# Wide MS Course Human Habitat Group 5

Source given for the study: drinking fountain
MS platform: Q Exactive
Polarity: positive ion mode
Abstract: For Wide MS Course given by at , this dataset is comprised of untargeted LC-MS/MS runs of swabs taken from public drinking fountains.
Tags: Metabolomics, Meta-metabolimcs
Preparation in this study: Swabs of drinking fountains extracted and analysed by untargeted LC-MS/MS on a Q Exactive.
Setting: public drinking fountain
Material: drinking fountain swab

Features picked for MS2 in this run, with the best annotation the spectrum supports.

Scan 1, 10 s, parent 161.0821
161.082|100 precursor,
120.056|88 C6H6N3+ (loss of C2H3N),
93.045|51 C5H5N2+ (loss of C3H4N2),
121.064|22 C6H7N3+•,
96.045|20,
119.061|18 C7H7N2+ (loss of CH2N2),
105.034|17,
79.030|17 C4H3N2+ (loss of C4H6N2),
134.071|17 C7H8N3+ (loss of HCN),
95.061|14 C5H7N2+ (loss of C3H2N2),
111.056|8,
92.050|7 C6H6N+ (loss of C2H3N3),
131.049|5,
108.056|5 C5H6N3+ (loss of C3H3N),
107.061|5 C6H7N2+ (loss of C2H2N2),
94.042|3,
136.052|3,
105.046|3
Assignment: The ion is C8H9N4+.

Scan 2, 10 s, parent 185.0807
153.055|100 C8H9O3+ (loss of CH4O),
170.057|49 C8H10O4+•,
125.060|39 C7H9O2+ (loss of C2H4O2),
185.081|33 precursor,
154.062|23 C8H10O3+•,
88.022|10,
110.038|6,
171.063|6,
126.065|6,
155.036|5,
83.087|5,
153.020|5,
157.051|5,
107.087|5,
169.052|4,
127.040|4,
95.087|4,
139.040|4,
125.097|3
Assignment: Ion C9H13O4+, likely [M+H]+ of C9H12O4; structure open. Likely class: Phenols.

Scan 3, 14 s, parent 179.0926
137.082|100 C6H9N4+ (loss of C2H2O),
95.061|26 C5H7N2+ (loss of C3H4N2O),
179.093|16 precursor,
138.086|8,
147.044|5,
120.056|4 C6H6N3+ (loss of C2H5NO),
119.049|3,
161.082|3
Assignment: Best ion formula, uncertain: C8H11N4O+.

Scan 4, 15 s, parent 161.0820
161.082|100 precursor,
120.056|81 C6H6N3+ (loss of C2H3N),
93.045|52 C5H5N2+ (loss of C3H4N2),
121.064|22 C6H7N3+•,
96.045|19,
119.061|18 C7H7N2+ (loss of CH2N2),
134.071|18 C7H8N3+ (loss of HCN),
95.061|16 C5H7N2+ (loss of C3H2N2),
79.030|11 C4H3N2+ (loss of C4H6N2),
92.050|8 C6H6N+ (loss of C2H3N3),
111.056|8,
108.056|6 C5H6N3+ (loss of C3H3N),
107.061|5 C6H7N2+ (loss of C2H2N2),
105.034|5,
136.050|4,
94.041|3 C4H4N3+ (loss of C4H5N),
105.045|3,
144.056|3,
94.054|3,
94.048|3
Assignment: The ion is C8H9N4+.

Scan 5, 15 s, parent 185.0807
170.057|100 C8H10O4+•,
153.055|93 C8H9O3+ (loss of CH4O),
125.060|46 C7H9O2+ (loss of C2H4O2),
185.081|41 precursor,
154.062|29 C8H10O3+•,
83.086|15 C6H11+,
155.036|14,
88.023|13,
171.063|12,
169.052|10,
97.103|9,
153.021|9,
110.037|9,
157.052|8,
97.066|7,
81.071|4,
111.046|4,
125.024|4,
130.124|3,
139.040|3,
127.040|3
Assignment: Ion C9H13O4+, likely [M+H]+ of C9H12O4; structure open.

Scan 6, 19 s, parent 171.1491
171.149|100 precursor,
89.071|62 C3H9N2O+ (loss of C6H10),
139.041|13,
83.086|13 C6H11+ (loss of C3H8N2O),
111.044|9,
87.056|7 C3H7N2O+ (loss of C6H12),
115.052|4,
97.066|4,
97.103|3,
99.045|3,
90.075|3,
153.092|2,
111.082|2
Assignment: Ion C9H19N2O+, likely [M+H]+ of C9H18N2O; structure open.
Structure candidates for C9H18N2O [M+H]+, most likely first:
- 3-Cyclohexyl-1,1-dimethylurea, CN(C)C(=O)NC1CCCCC1 0.25
- 1-Cyclohexyl-3-ethylurea, CCNC(=O)NC1CCCCC1 0.05
- none of these 0.70

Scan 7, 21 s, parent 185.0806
170.057|100 C8H10O4+•,
153.055|81 C8H9O3+ (loss of CH4O),
125.060|34 C7H9O2+ (loss of C2H4O2),
185.081|26 precursor,
88.022|19,
154.062|18 C8H10O3+•,
155.036|12,
83.087|12,
97.103|9,
171.063|8,
157.051|4,
169.051|4,
97.066|4,
107.087|4,
125.025|3,
127.040|3,
167.108|3,
93.071|3
Assignment: Ion C9H13O4+, likely [M+H]+ of C9H12O4; structure open. Likely class: Phenols.

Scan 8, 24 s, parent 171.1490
171.149|100 precursor,
89.071|69 C3H9N2O+ (loss of C6H10),
139.039|15,
83.086|14 C6H11+ (loss of C3H8N2O),
111.044|10,
87.057|6,
115.052|4,
97.102|3
Assignment: Ion C9H19N2O+, likely [M+H]+ of C9H18N2O; structure open.
Structure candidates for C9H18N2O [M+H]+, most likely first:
- 3-Cyclohexyl-1,1-dimethylurea, CN(C)C(=O)NC1CCCCC1 0.25
- 1-Cyclohexyl-3-ethylurea, CCNC(=O)NC1CCCCC1 0.05
- none of these 0.70

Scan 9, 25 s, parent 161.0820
161.082|100 precursor,
120.056|87 C6H6N3+ (loss of C2H3N),
93.045|53 C5H5N2+ (loss of C3H4N2),
121.064|23 C6H7N3+•,
96.045|18,
119.061|18 C7H7N2+ (loss of CH2N2),
134.071|17 C7H8N3+ (loss of HCN),
95.061|16 C5H7N2+ (loss of C3H2N2),
105.034|13,
79.030|10 C4H3N2+ (loss of C4H6N2),
92.050|9 C6H6N+ (loss of C2H3N3),
111.056|8,
108.056|6 C5H6N3+ (loss of C3H3N),
136.050|4,
94.041|4,
105.046|3,
107.062|3,
94.054|3,
110.062|3
Assignment: The ion is C8H9N4+.

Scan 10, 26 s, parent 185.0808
170.057|100 C8H10O4+•,
153.055|63 C8H9O3+ (loss of CH4O),
125.060|28 C7H9O2+ (loss of C2H4O2),
185.081|26 precursor,
88.022|19,
154.063|15 C8H10O3+•,
171.061|15,
155.036|12,
83.087|12,
169.052|10,
97.103|5,
157.052|4,
153.020|4,
110.038|4
Assignment: Ion C9H13O4+, likely [M+H]+ of C9H12O4; structure open.

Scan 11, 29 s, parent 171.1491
171.149|100 precursor,
89.071|64 C3H9N2O+ (loss of C6H10),
139.039|14,
83.087|12,
111.044|8,
87.057|4,
97.102|3,
115.051|2
Assignment: Ion C9H19N2O+, likely [M+H]+ of C9H18N2O; structure open.
Structure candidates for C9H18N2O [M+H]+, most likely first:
- 3-Cyclohexyl-1,1-dimethylurea, CN(C)C(=O)NC1CCCCC1 0.25
- 1-Cyclohexyl-3-ethylurea, CCNC(=O)NC1CCCCC1 0.05
- none of these 0.70

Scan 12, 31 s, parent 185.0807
153.055|100 C8H9O3+ (loss of CH4O),
117.980|95,
185.080|72 precursor,
125.060|69 C7H9O2+ (loss of C2H4O2),
140.070|63,
141.055|55 C7H9O3+ (loss of C2H4O),
116.972|46,
119.975|39,
109.065|39 C7H9O+ (loss of C2H4O3),
85.065|35 C5H9O+,
99.044|34 C5H7O2+ (loss of C4H6O2),
170.057|32 C8H10O4+•,
97.065|32 C6H9O+ (loss of C3H4O3),
95.050|31 C6H7O+ (loss of C3H6O3),
154.062|30 C8H10O3+•,
168.104|29,
126.056|29,
161.970|28,
139.075|25 C8H11O2+ (loss of CH2O2),
114.956|24,
113.964|24,
113.060|23 C6H9O2+ (loss of C3H4O2),
81.070|21 C6H9+,
115.966|21,
121.065|21 C8H9O+ (loss of CH2O2 + H2O),
131.976|21,
111.082|20,
90.948|20
Assignment: The ion is C9H13O4+.
Structure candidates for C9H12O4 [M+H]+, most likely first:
- 3,4,5-Trimethoxyphenol, COc1cc(O)cc(OC)c1OC 0.07
- Buergerinin G, CC12CC3OC(=O)CC3(CCO1)O2 0.04
- none of these 0.89

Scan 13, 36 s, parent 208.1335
91.055|100 C7H7+,
208.133|84 precursor,
103.039|33,
87.045|30 C4H7O2+,
116.071|19 C5H10NO2+ (loss of C7H8),
192.102|14 C11H14NO2+ (loss of CH4),
146.060|14 C9H8NO+ (loss of C3H10O),
163.097|13,
102.055|13 C4H8NO2+,
89.060|10,
92.058|9,
177.055|8,
149.060|7 C9H9O2+ (loss of C3H9N),
162.091|7 C10H12NO+ (loss of C2H6O),
121.065|6 C8H9O+ (loss of C4H9NO),
95.049|6 C6H7O+,
124.076|6 C7H10NO+ (loss of C5H8O),
103.076|5 C5H11O2+,
93.070|5 C7H9+,
99.044|5 C5H7O2+,
120.081|5 C8H10N+ (loss of C4H8O2),
149.096|5,
192.065|4,
109.065|4 C7H9O+ (loss of C5H9NO),
107.049|4,
122.097|4,
136.075|4,
135.080|4
Assignment: The ion is C12H18NO2+.

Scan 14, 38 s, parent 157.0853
97.029|100 C5H5O2+ (loss of C3H8O),
125.003|58,
97.065|47 C6H9O+ (loss of C2H4O2),
111.081|40 C7H11O+ (loss of CH2O2),
99.044|39 C5H7O2+ (loss of C3H6O),
157.084|38,
139.075|29 C8H11O2+ (loss of H2O),
106.992|29,
128.951|23,
125.023|22,
111.044|20 C6H7O2+ (loss of C2H6O),
97.008|18,
146.961|15,
83.050|13 C5H7O+ (loss of C3H6O2),
115.075|13 C6H11O2+ (loss of C2H2O),
135.945|13,
93.070|12 C7H9+ (loss of CH2O2 + H2O),
112.087|12,
113.060|11 C6H9O2+ (loss of C2H4O),
95.050|11 C6H7O+ (loss of C2H6O2),
139.039|10,
83.086|9 C6H11+ (loss of C2H2O3),
95.086|9 C7H11+ (loss of CH2O3),
153.956|8,
98.032|7,
90.948|6,
81.070|6 C6H9+ (loss of C2H4O3),
87.045|6 C4H7O2+ (loss of C4H6O)
Assignment: Ion C8H13O3+, likely [M+H]+ of C8H12O3; structure open.

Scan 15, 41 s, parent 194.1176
91.055|100 C7H7+,
194.117|33 precursor,
89.060|13,
102.055|13 C4H8NO2+ (loss of C7H8),
92.058|9,
133.086|4
Assignment: The ion is C11H16NO2+.

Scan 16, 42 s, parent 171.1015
153.091|100 C9H13O2+ (loss of H2O),
111.081|98 C7H11O+ (loss of C2H4O2),
95.050|76 C6H7O+ (loss of C3H8O2),
125.060|72 C7H9O2+ (loss of C2H6O),
111.044|61 C6H7O2+ (loss of C3H8O),
139.039|57,
109.065|50 C7H9O+ (loss of C2H6O2),
99.081|41 C6H11O+ (loss of C3H4O2),
81.070|41 C6H9+ (loss of C3H6O3),
97.065|39 C6H9O+ (loss of C3H6O2),
89.071|34,
127.076|31 C7H11O2+ (loss of C2H4O),
148.977|31,
83.050|30 C5H7O+ (loss of C4H8O2),
153.055|29,
137.060|28 C8H9O2+ (loss of CH6O),
93.070|25 C7H9+ (loss of C2H6O3),
79.055|22 C6H7+ (loss of C3H8O3),
113.060|21 C6H9O2+ (loss of C3H6O),
155.106|17,
125.098|17,
99.044|17 C5H7O2+ (loss of C4H8O),
107.086|17 C8H11+ (loss of CH2O2 + H2O),
85.066|16,
83.086|16 C6H11+ (loss of C3H4O3),
155.070|15 C8H11O3+ (loss of CH4),
156.102|14,
171.103|13 precursor
Assignment: The ion is C9H15O3+.

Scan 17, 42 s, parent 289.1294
289.129|100 precursor,
230.081|60 C13H12NO3+ (loss of CH5N3),
212.070|13 C13H10NO2+ (loss of CH7N3O),
271.118|11 C14H15N4O2+ (loss of H2O),
139.039|11 C7H7O3+,
231.084|10,
135.044|10 C8H7O2+,
257.110|9,
176.118|9 C10H14N3+,
123.044|6 C7H7O2+,
111.044|4 C6H7O2+,
151.039|3 C8H7O3+,
127.039|3 C6H7O3+,
244.107|3,
86.097|2 C5H12N+,
163.039|2,
272.102|2,
174.090|2,
214.106|2
Assignment: Ion C14H17N4O3+, likely [M+H]+ of C14H16N4O3; structure open.

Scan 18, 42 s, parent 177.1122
97.065|100 C6H9O+ (loss of C2H8O3),
141.091|80 C8H13O2+ (loss of 2 H2O),
123.080|10,
119.049|9,
142.094|9,
98.068|8,
81.070|8 C6H9+ (loss of C2H8O4),
95.086|8 C7H11+ (loss of CH6O4),
91.054|3
Assignment: Ion C8H17O4+, likely [M+H]+ of C8H16O4; structure open.
Structure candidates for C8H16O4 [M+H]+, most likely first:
- CC(O)C1(O)CCC(O)OC1C (in silico) 0.18
- 2,3-Dihydropyrenophorolic acid, CC(O)CCC(O)CCC(=O)O 0.04
- none of these 0.78

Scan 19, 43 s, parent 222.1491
91.055|100 C7H7+,
222.148|96 precursor,
130.086|22 C6H12NO2+ (loss of C7H8),
176.107|15 C11H14NO+ (loss of C2H6O),
120.081|14 C8H10N+,
206.078|10,
87.044|9 C4H7O2+,
92.058|8,
141.091|7 C8H13O2+ (loss of C5H7N),
155.974|6,
200.972|6,
136.112|6 C9H14N+ (loss of C4H6O2),
167.070|5,
164.107|5 C10H14NO+ (loss of C3H6O),
95.050|5 C6H7O+,
178.086|5 C10H12NO2+ (loss of C3H8),
177.956|4,
125.096|3,
97.065|3,
123.080|3,
93.070|3,
177.110|3
Assignment: The ion is C13H20NO2+.

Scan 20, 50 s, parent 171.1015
111.081|100 C7H11O+ (loss of C2H4O2),
111.044|94 C6H7O2+ (loss of C3H8O),
153.091|81 C9H13O2+ (loss of H2O),
137.060|77 C8H9O2+ (loss of CH6O),
109.065|76 C7H9O+ (loss of C2H6O2),
89.071|67,
148.977|58,
81.070|57 C6H9+ (loss of C3H6O3),
95.050|48 C6H7O+ (loss of C3H8O2),
139.039|41,
97.065|38 C6H9O+ (loss of C3H6O2),
127.075|37 C7H11O2+ (loss of C2H4O),
125.060|36 C7H9O2+ (loss of C2H6O),
155.070|34 C8H11O3+ (loss of CH4),
83.050|33 C5H7O+ (loss of C4H8O2),
83.087|27,
93.070|26 C7H9+ (loss of C2H6O3),
153.055|24,
155.109|23,
99.044|22 C5H7O2+ (loss of C4H8O),
79.055|22 C6H7+ (loss of C3H8O3),
107.087|21,
99.081|21 C6H11O+ (loss of C3H4O2),
113.060|19 C6H9O2+ (loss of C3H6O),
95.086|19 C7H11+ (loss of C2H4O3),
171.101|16 precursor,
125.096|16,
130.967|16
Assignment: The ion is C9H15O3+.
